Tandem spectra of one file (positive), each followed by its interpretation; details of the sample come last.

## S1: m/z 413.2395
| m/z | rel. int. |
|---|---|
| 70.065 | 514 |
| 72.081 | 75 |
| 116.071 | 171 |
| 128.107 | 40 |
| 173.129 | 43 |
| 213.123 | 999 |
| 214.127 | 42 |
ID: C19H33N4O6+; most likely C19H32N4O6 as [M+H]+. No structure assigned. Class: Polypeptides. (p = 0.99). RT = 1.0 min.
Annotated peaks: 70.065 C4H8N+ | 72.081 C4H10N+ | 116.071 C5H10NO2+ | 128.107 C7H14NO+ | 173.129 C8H17N2O2+ | 213.123 C10H17N2O3+

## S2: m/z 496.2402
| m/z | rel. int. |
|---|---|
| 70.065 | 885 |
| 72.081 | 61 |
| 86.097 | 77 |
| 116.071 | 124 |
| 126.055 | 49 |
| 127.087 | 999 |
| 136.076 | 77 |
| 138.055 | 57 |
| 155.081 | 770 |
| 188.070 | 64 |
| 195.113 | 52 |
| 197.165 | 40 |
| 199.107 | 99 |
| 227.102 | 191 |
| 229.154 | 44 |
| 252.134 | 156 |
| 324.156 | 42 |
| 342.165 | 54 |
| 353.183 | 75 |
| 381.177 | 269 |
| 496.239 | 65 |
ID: C22H34N5O8+; most likely C22H33N5O8 as [M+H]+. No structure assigned. (p = 0.95). RT = 1.1 min.
Annotated peaks: 70.065 C4H8N+ | 72.081 C4H10N+ | 86.097 C5H12N+ | 116.071 C5H10NO2+ | 126.055 C6H8NO2+ | 127.087 C6H11N2O+ | 136.076 C8H10NO+ | 138.055 C7H8NO2+ | 155.081 C7H11N2O2+ | 188.070 C11H10NO2+ | 195.113 C10H15N2O2+ | 197.165 C11H21N2O+ | 199.107 C9H15N2O3+ | 227.102 C10H15N2O4+ | 229.154 C11H21N2O3+ | 252.134 C12H18N3O3+ | 324.156 C15H22N3O5+ | 342.165 C15H24N3O6+ | 353.183 C16H25N4O5+ | 381.177 C17H25N4O6+ | 496.239 C22H34N5O8+ precursor
Chance of each structure for C22H33N5O8 [M+H]+: NCC(=O)N1CCCC1C(=O)N1CCCC1C(=O)NC(CCC(=O)O)C(=O)N1CCCC1C(=O)O (in silico), p=0.20 | not listed, p=0.80

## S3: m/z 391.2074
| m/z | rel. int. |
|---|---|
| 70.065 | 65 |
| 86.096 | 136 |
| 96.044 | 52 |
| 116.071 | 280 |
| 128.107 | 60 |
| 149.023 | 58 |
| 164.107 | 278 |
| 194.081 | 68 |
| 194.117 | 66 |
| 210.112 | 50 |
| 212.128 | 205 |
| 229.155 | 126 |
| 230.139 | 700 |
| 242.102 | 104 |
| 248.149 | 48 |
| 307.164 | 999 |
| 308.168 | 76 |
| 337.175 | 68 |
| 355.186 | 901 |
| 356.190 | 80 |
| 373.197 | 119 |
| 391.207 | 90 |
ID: C17H31N2O8+; most likely C17H30N2O8 as [M+H]+. No structure assigned. (p = 0.99). RT = 1.1 min.
Annotated peaks: 70.065 C4H8N+ | 86.096 C5H12N+ | 96.044 C5H6NO+ | 116.071 C5H10NO2+ | 128.107 C7H14NO+ | 149.023 C8H5O3+ | 164.107 C10H14NO+ | 194.081 C10H12NO3+ | 194.117 C11H16NO2+ | 210.112 C11H16NO3+ | 212.128 C11H18NO3+ | 229.155 C11H21N2O3+ | 230.139 C11H20NO4+ | 242.102 C11H16NO5+ | 248.149 C11H22NO5+ | 307.164 C16H23N2O4+ | 337.175 C17H25N2O5+ | 355.186 C17H27N2O6+ | 373.197 C17H29N2O7+ | 391.207 C17H31N2O8+ precursor
Chance of each structure for C17H30N2O8 [M+H]+: CC(C)CC(NCC(=O)C(O)C(O)C(O)CO)C(=O)N1CCCC1C(=O)O (in silico), p=0.15 | not listed, p=0.85

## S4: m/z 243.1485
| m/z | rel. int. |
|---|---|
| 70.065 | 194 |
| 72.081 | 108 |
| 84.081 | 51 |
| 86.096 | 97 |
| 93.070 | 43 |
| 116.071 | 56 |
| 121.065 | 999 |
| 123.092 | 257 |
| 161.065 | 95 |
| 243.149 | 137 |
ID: The ion is C15H19N2O+. (p = 0.99). RT = 1.1 min.
Annotated peaks: 70.065 C4H8N+ | 72.081 C4H10N+ | 84.081 C5H10N+ | 86.096 C5H12N+ | 93.070 C7H9+ | 121.065 C8H9O+ | 123.092 C7H11N2+ | 243.149 C15H19N2O+ precursor

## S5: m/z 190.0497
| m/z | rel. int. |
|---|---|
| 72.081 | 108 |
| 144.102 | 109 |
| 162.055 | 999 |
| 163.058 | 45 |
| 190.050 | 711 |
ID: C10H8NO3+; most likely C10H7NO3 as [M+H]+. No structure assigned. (p = 0.97). RT = 1.1 min.
Annotated peaks: 162.055 C9H8NO2+ | 190.050 C10H8NO3+ precursor
Chance of each structure for C10H7NO3 [M+H]+: Kynurenic acid, O=C(O)c1cc(=O)c2ccccc2[nH]1, p=0.30 | 8-hydroxy-2-quinolinecarboxylic acid, O=C(O)c1ccc2cccc(O)c2n1, p=0.05 | not listed, p=0.65

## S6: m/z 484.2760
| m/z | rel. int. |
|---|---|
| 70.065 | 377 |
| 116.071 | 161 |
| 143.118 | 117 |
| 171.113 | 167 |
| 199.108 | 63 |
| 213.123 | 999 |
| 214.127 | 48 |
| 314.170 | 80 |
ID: C22H38N5O7+; most likely C22H37N5O7 as [M+H]+. No structure assigned. (p = 1.00). RT = 1.1 min.
Annotated peaks: 70.065 C4H8N+ | 116.071 C5H10NO2+ | 143.118 C7H15N2O+ | 171.113 C8H15N2O2+ | 199.108 C9H15N2O3+ | 213.123 C10H17N2O3+ | 314.170 C14H24N3O5+
Chance of each structure for C22H37N5O7 [M+H]+: CC(N)C(=O)NC(C(=O)NC(C(=O)N1CCCC1C(=O)N1CCCC1C(=O)O)C(C)O)C(C)C (in silico), p=0.16 | not listed, p=0.84

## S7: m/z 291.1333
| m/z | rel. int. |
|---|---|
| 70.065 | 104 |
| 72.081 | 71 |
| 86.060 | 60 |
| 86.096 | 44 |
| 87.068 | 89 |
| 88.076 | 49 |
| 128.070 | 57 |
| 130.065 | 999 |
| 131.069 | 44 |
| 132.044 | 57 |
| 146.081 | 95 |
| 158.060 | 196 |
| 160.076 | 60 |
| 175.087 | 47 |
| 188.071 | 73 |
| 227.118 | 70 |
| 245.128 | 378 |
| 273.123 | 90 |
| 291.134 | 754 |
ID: C15H19N2O4+; most likely C15H18N2O4 as [M+H]+. No structure assigned. (p = 0.96). RT = 1.2 min.
Annotated peaks: 70.065 C4H8N+ | 72.081 C4H10N+ | 86.060 C4H8NO+ | 86.096 C5H12N+ | 88.076 C4H10NO+ | 128.070 C6H10NO2+ | 130.065 C9H8N+ | 132.044 C8H6NO+ | 146.081 C6H12NO3+ | 158.060 C10H8NO+ | 160.076 C10H10NO+ | 175.087 C10H11N2O+ | 188.071 C11H10NO2+ | 227.118 C14H15N2O+ | 245.128 C14H17N2O2+ | 273.123 C15H17N2O3+ | 291.134 C15H19N2O4+ precursor

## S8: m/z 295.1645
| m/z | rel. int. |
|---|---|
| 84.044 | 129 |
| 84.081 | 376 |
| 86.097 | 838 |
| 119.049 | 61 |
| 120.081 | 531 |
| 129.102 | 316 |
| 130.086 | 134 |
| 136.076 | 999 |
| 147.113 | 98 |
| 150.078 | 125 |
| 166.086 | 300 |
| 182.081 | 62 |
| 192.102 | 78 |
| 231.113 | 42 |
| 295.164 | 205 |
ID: Formula C15H22N2O4, ion [M+H]+. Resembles H-Tyr-Leu-OH (CC(C)CC(NC(=O)C(N)Cc1ccc(O)cc1)C(=O)O) but not peak for peak; possibly an isomer. RT = 1.2 min.
Annotated peaks: 84.044 C4H6NO+ | 84.081 C5H10N+ | 86.097 C5H12N+ | 119.049 C8H7O+ | 120.081 C8H10N+ | 129.102 C6H13N2O+ | 130.086 C6H12NO2+ | 136.076 C8H10NO+ | 166.086 C9H12NO2+ | 295.164 C15H23N2O4+ precursor

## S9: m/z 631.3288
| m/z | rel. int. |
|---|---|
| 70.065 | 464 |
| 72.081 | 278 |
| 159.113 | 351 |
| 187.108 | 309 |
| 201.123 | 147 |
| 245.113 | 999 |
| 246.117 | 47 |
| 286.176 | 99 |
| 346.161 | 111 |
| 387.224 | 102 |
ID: C27H47N6O11+; most likely C27H46N6O11 as [M+H]+. No structure assigned. (p = 0.99). RT = 1.2 min.
Annotated peaks: 70.065 C4H8N+ | 72.081 C4H10N+ | 159.113 C7H15N2O2+ | 187.108 C8H15N2O3+ | 201.123 C9H17N2O3+ | 245.113 C10H17N2O5+ | 286.176 C13H24N3O4+ | 346.161 C14H24N3O7+

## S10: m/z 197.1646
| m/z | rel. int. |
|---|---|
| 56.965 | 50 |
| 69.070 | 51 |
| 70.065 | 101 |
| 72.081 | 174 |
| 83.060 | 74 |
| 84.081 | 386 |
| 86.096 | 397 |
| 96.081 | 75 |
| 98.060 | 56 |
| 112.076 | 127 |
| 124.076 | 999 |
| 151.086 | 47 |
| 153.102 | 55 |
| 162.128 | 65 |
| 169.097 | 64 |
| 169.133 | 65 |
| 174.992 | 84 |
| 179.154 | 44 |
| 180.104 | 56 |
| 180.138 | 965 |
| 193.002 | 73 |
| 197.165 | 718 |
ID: The ion is C11H21N2O+. (p = 0.95). RT = 1.2 min.
Annotated peaks: 69.070 C5H9+ | 70.065 C4H8N+ | 72.081 C4H10N+ | 83.060 C4H7N2+ | 84.081 C5H10N+ | 86.096 C5H12N+ | 96.081 C6H10N+ | 98.060 C5H8NO+ | 112.076 C6H10NO+ | 124.076 C7H10NO+ | 153.102 C8H13N2O+ | 162.128 C11H16N+ | 169.133 C9H17N2O+ | 179.154 C11H19N2+ | 180.138 C11H18NO+ | 197.165 C11H21N2O+ precursor

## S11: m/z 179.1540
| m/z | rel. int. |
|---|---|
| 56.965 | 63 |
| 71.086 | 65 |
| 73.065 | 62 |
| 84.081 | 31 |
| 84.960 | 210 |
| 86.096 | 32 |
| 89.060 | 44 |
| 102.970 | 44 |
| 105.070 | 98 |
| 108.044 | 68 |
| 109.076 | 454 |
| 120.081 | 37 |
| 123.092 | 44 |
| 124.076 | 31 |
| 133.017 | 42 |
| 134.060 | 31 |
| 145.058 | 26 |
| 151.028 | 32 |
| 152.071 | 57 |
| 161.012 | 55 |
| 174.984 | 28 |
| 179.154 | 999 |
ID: The ion is C11H19N2+. (p = 0.99). RT = 1.2 min.
Annotated peaks: 71.086 C5H11+ | 84.081 C5H10N+ | 86.096 C5H12N+ | 105.070 C8H9+ | 109.076 C6H9N2+ | 120.081 C8H10N+ | 123.092 C7H11N2+ | 179.154 C11H19N2+ precursor

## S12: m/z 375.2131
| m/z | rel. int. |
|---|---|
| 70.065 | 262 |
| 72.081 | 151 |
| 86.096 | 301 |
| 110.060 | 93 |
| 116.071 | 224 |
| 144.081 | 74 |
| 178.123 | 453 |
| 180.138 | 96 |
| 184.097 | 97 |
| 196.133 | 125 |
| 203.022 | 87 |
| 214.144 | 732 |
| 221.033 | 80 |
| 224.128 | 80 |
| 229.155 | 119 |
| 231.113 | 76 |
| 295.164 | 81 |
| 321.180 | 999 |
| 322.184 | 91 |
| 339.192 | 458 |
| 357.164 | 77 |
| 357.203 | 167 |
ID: C17H31N2O7+; most likely C17H30N2O7 as [M+H]+. No structure assigned. Class: Carboxylic acids and derivatives. (p = 0.95). RT = 1.2 min.
Annotated peaks: 70.065 C4H8N+ | 72.081 C4H10N+ | 86.096 C5H12N+ | 110.060 C6H8NO+ | 116.071 C5H10NO2+ | 144.081 C10H10N+ | 178.123 C11H16NO+ | 180.138 C11H18NO+ | 184.097 C9H14NO3+ | 196.133 C11H18NO2+ | 214.144 C11H20NO3+ | 224.128 C12H18NO3+ | 229.155 C11H21N2O3+ | 295.164 C15H23N2O4+ | 321.180 C17H25N2O4+ | 339.192 C17H27N2O5+ | 357.203 C17H29N2O6+

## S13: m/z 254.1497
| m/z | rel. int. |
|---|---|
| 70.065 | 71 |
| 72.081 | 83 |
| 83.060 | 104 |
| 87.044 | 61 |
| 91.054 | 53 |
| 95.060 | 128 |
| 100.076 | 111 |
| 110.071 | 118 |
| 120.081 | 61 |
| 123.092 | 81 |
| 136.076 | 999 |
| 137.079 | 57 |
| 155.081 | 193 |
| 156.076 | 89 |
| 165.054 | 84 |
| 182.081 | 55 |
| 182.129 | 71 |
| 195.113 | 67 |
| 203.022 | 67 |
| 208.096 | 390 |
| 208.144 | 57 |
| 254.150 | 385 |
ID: C12H20N3O3+; most likely C12H19N3O3 as [M+H]+. No structure assigned. Class: Carboxylic acids and derivatives. (p = 0.84). RT = 1.2 min.
Annotated peaks: 70.065 C4H8N+ | 72.081 C4H10N+ | 83.060 C4H7N2+ | 87.044 C4H7O2+ | 91.054 C7H7+ | 95.060 C5H7N2+ | 100.076 C5H10NO+ | 110.071 C5H8N3+ | 120.081 C8H10N+ | 123.092 C7H11N2+ | 136.076 C8H10NO+ | 155.081 C7H11N2O2+ | 156.076 C6H10N3O2+ | 165.054 C9H9O3+ | 182.081 C9H12NO3+ | 182.129 C9H16N3O+ | 195.113 C10H15N2O2+ | 208.096 C11H14NO3+ | 208.144 C11H18N3O+ | 254.150 C12H20N3O3+ precursor

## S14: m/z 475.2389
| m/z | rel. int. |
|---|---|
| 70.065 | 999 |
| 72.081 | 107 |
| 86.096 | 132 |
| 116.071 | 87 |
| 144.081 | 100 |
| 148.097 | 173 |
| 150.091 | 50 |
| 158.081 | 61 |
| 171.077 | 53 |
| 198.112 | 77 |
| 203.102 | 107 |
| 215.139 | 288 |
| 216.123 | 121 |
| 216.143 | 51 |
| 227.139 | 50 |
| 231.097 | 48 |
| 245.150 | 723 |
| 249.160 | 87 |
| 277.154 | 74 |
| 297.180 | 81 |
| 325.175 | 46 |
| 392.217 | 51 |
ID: C20H35N4O9+; most likely C20H34N4O9 as [M+H]+. No structure assigned. (p = 0.95). RT = 1.3 min.
Annotated peaks: 70.065 C4H8N+ | 72.081 C4H10N+ | 86.096 C5H12N+ | 116.071 C5H10NO2+ | 144.081 C10H10N+ | 148.097 C6H14NO3+ | 150.091 C9H12NO+ | 158.081 C7H12NO3+ | 171.077 C7H11N2O3+ | 198.112 C10H16NO3+ | 203.102 C8H15N2O4+ | 215.139 C10H19N2O3+ | 216.123 C10H18NO4+ | 227.139 C11H19N2O3+ | 231.097 C9H15N2O5+ | 245.150 C11H21N2O4+ | 249.160 C14H21N2O2+ | 277.154 C15H21N2O3+ | 297.180 C15H25N2O4+ | 325.175 C16H25N2O5+

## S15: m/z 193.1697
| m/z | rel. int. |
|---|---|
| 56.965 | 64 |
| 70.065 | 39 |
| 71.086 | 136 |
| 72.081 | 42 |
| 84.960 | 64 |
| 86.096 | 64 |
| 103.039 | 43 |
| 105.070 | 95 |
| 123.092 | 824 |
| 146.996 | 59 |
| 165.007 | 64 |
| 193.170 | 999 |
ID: The ion is C12H21N2+. (p = 0.98). RT = 1.3 min.
Annotated peaks: 70.065 C4H8N+ | 71.086 C5H11+ | 72.081 C4H10N+ | 86.096 C5H12N+ | 105.070 C8H9+ | 123.092 C7H11N2+ | 193.170 C12H21N2+ precursor

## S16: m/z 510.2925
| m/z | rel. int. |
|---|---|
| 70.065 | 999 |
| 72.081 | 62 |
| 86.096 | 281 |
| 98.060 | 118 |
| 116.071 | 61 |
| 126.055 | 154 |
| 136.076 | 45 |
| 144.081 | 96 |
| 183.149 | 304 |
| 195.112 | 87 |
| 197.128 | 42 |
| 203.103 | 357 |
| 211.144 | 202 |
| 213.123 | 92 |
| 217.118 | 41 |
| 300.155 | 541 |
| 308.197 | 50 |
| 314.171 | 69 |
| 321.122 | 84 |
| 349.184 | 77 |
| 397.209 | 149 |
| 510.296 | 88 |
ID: C24H40N5O7+; most likely C24H39N5O7 as [M+H]+. No structure assigned. (p = 0.93). RT = 1.3 min.
Annotated peaks: 70.065 C4H8N+ | 72.081 C4H10N+ | 86.096 C5H12N+ | 98.060 C5H8NO+ | 116.071 C5H10NO2+ | 126.055 C6H8NO2+ | 136.076 C8H10NO+ | 144.081 C10H10N+ | 183.149 C10H19N2O+ | 195.112 C10H15N2O2+ | 197.128 C10H17N2O2+ | 203.103 C8H15N2O4+ | 211.144 C11H19N2O2+ | 213.123 C10H17N2O3+ | 217.118 C9H17N2O4+ | 300.155 C13H22N3O5+ | 308.197 C16H26N3O3+ | 314.171 C14H24N3O5+ | 397.209 C18H29N4O6+ | 510.296 C24H40N5O7+ precursor

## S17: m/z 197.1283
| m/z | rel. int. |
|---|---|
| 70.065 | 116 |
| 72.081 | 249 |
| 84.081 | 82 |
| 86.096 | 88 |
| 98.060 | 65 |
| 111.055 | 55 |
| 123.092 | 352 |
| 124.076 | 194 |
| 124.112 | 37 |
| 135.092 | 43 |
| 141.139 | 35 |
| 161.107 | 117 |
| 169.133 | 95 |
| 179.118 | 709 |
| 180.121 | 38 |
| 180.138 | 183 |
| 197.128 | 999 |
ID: The ion is C10H17N2O2+. (p = 1.00). RT = 1.4 min.
Annotated peaks: 70.065 C4H8N+ | 72.081 C4H10N+ | 84.081 C5H10N+ | 86.096 C5H12N+ | 98.060 C5H8NO+ | 111.055 C5H7N2O+ | 123.092 C7H11N2+ | 124.076 C7H10NO+ | 124.112 C8H14N+ | 135.092 C8H11N2+ | 141.139 C8H17N2+ | 161.107 C10H13N2+ | 169.133 C9H17N2O+ | 179.118 C10H15N2O+ | 197.128 C10H17N2O2+ precursor

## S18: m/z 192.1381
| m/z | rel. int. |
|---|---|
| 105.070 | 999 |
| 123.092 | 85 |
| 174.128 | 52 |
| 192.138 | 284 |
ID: The ion is C12H18NO+. Class: Benzene and substituted derivatives. (p = 0.96). RT = 1.4 min.
Annotated peaks: 105.070 C8H9+ | 174.128 C12H16N+ | 192.138 C12H18NO+ precursor

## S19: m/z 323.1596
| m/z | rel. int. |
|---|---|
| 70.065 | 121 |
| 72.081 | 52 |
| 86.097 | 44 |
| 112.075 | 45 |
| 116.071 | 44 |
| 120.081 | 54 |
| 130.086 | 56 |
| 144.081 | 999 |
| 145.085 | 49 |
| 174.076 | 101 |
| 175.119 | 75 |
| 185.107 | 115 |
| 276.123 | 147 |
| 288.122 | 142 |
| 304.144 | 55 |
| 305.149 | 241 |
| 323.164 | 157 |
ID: C16H23N2O5+; most likely C16H22N2O5 as [M+H]+. No structure assigned. (p = 0.96). RT = 1.4 min.
Annotated peaks: 70.065 C4H8N+ | 72.081 C4H10N+ | 86.097 C5H12N+ | 112.075 C6H10NO+ | 116.071 C5H10NO2+ | 120.081 C8H10N+ | 130.086 C6H12NO2+ | 144.081 C10H10N+ | 174.076 C7H12NO4+ | 185.107 C12H13N2+ | 276.123 C15H18NO4+ | 288.122 C16H18NO4+ | 305.149 C16H21N2O4+

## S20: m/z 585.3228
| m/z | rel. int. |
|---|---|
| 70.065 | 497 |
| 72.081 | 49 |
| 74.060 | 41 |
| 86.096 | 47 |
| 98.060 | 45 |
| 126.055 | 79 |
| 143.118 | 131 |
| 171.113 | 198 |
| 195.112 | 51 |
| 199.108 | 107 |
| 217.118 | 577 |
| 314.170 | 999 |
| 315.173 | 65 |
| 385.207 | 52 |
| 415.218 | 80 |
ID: C26H45N6O9+; most likely C26H44N6O9 as [M+H]+. No structure assigned. (p = 0.99). RT = 1.5 min.
Annotated peaks: 70.065 C4H8N+ | 72.081 C4H10N+ | 74.060 C3H8NO+ | 86.096 C5H12N+ | 98.060 C5H8NO+ | 126.055 C6H8NO2+ | 143.118 C7H15N2O+ | 171.113 C8H15N2O2+ | 195.112 C10H15N2O2+ | 199.108 C9H15N2O3+ | 217.118 C9H17N2O4+ | 314.170 C14H24N3O5+ | 385.207 C17H29N4O6+ | 415.218 C18H31N4O7+

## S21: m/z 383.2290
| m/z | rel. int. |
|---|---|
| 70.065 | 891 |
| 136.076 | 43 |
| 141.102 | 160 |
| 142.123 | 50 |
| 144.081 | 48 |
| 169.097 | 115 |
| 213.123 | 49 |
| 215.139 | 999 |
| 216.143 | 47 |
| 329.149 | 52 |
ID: C18H31N4O5+; most likely C18H30N4O5 as [M+H]+. No structure assigned. (p = 0.98). RT = 1.5 min.
Annotated peaks: 70.065 C4H8N+ | 136.076 C8H10NO+ | 141.102 C7H13N2O+ | 142.123 C8H16NO+ | 144.081 C10H10N+ | 169.097 C8H13N2O2+ | 213.123 C10H17N2O3+ | 215.139 C10H19N2O3+
Chance of each structure for C18H30N4O5 [M+H]+: CC(NC(=O)C1CCCN1)C(=O)N1CCCC1C(=O)NC(C(=O)O)C(C)C (in silico), p=0.21 | not listed, p=0.79

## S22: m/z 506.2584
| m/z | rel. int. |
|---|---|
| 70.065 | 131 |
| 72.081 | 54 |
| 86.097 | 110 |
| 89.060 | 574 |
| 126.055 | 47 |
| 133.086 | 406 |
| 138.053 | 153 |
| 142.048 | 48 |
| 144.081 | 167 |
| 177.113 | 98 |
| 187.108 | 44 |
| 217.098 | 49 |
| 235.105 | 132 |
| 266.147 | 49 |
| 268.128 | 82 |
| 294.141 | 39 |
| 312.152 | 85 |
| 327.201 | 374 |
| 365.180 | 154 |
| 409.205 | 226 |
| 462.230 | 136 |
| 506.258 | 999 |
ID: C22H37N5NaO7+; most likely C22H37N5O7 as [M+Na]+. No structure assigned. (p = 0.97). RT = 1.5 min.
Annotated peaks: 70.065 C4H8N+ | 72.081 C4H10N+ | 86.097 C5H12N+ | 89.060 C4H9O2+ | 126.055 C6H8NO2+ | 138.053 C5H9NNaO2+ | 142.048 C4H9NNaO3+ | 144.081 C10H10N+ | 187.108 C8H15N2O3+ | 217.098 C12H13N2O2+ | 235.105 C10H16N2NaO3+ | 266.147 C11H21N3NaO3+ | 268.128 C10H19N3NaO4+ | 294.141 C9H20N5O6+ | 327.201 C13H28N4NaO4+ | 365.180 C15H26N4NaO5+ | 409.205 C17H30N4NaO6+ | 462.230 C20H33N5NaO6+ | 506.258 C22H37N5NaO7+ precursor

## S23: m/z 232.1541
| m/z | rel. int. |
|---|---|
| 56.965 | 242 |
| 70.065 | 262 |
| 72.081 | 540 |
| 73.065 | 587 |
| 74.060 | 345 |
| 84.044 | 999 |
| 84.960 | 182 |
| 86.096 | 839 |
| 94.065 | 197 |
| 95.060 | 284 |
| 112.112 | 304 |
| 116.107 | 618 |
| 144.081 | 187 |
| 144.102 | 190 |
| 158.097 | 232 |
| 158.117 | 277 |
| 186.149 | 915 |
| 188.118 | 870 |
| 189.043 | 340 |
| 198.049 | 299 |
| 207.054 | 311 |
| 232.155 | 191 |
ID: The ion is C11H22NO4+. (p = 1.00). RT = 1.5 min.
Annotated peaks: 70.065 C4H8N+ | 72.081 C4H10N+ | 73.065 C4H9O+ | 74.060 C3H8NO+ | 84.044 C4H6NO+ | 86.096 C5H12N+ | 94.065 C6H8N+ | 112.112 C7H14N+ | 116.107 C6H14NO+ | 144.081 C10H10N+ | 144.102 C7H14NO2+ | 158.117 C8H16NO2+ | 186.149 C10H20NO2+ | 232.155 C11H22NO4+ precursor

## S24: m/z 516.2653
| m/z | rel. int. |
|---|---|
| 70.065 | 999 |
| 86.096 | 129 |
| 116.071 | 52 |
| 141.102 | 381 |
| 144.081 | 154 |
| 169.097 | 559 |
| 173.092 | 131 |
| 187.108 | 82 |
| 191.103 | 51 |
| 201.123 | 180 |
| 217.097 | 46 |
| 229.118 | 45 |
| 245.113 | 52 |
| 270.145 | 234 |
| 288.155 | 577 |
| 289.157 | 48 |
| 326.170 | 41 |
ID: C22H38N5O9+; most likely C22H37N5O9 as [M+H]+. No structure assigned. (p = 1.00). RT = 1.5 min.
Annotated peaks: 70.065 C4H8N+ | 86.096 C5H12N+ | 116.071 C5H10NO2+ | 141.102 C7H13N2O+ | 144.081 C10H10N+ | 169.097 C8H13N2O2+ | 173.092 C7H13N2O3+ | 187.108 C8H15N2O3+ | 191.103 C7H15N2O4+ | 201.123 C9H17N2O3+ | 217.097 C12H13N2O2+ | 229.118 C10H17N2O4+ | 245.113 C10H17N2O5+ | 270.145 C12H20N3O4+ | 288.155 C12H22N3O5+ | 326.170 C15H24N3O5+
Chance of each structure for C22H37N5O9 [M+H]+: CC(C)CC(NC(=O)C(N)CC(=O)O)C(=O)N1CCCC1C(=O)NC(C)C(=O)NC(C(=O)O)C(C)O (in silico), p=0.06 | CCC(C)C(NC(=O)C(N)CC(=O)O)C(=O)N1CCCC1C(=O)NC(C)C(=O)NC(C(=O)O)C(C)O (in silico), p=0.05 | not listed, p=0.89

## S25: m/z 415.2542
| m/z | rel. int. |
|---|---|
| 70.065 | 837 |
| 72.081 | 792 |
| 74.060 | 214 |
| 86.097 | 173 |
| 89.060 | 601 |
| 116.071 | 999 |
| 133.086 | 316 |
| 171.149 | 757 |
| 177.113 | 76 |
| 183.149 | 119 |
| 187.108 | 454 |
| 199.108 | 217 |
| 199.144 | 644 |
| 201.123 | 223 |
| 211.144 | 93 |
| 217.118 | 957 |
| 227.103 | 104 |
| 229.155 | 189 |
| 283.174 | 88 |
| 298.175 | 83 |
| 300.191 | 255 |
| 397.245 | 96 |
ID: C19H35N4O6+; most likely C19H34N4O6 as [M+H]+. No structure assigned. (p = 0.99). RT = 1.5 min.
Annotated peaks: 70.065 C4H8N+ | 72.081 C4H10N+ | 74.060 C3H8NO+ | 86.097 C5H12N+ | 89.060 C4H9O2+ | 116.071 C5H10NO2+ | 171.149 C9H19N2O+ | 183.149 C10H19N2O+ | 187.108 C8H15N2O3+ | 199.108 C9H15N2O3+ | 199.144 C10H19N2O2+ | 201.123 C9H17N2O3+ | 211.144 C11H19N2O2+ | 217.118 C9H17N2O4+ | 227.103 C10H15N2O4+ | 229.155 C11H21N2O3+ | 298.175 C14H24N3O4+ | 300.191 C14H26N3O4+ | 397.245 C19H33N4O5+

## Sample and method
Species: Homo sapiens
Mass spectrometer: Q Exactive
Study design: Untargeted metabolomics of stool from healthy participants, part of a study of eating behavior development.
Method: C18 RP-UHPLC, Q Exactive, positive mode
Material: stool
Extract: ethanol-water (9:1)
Clinical group: healthy
Data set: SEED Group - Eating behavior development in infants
Tags: Metabolomics
Accession: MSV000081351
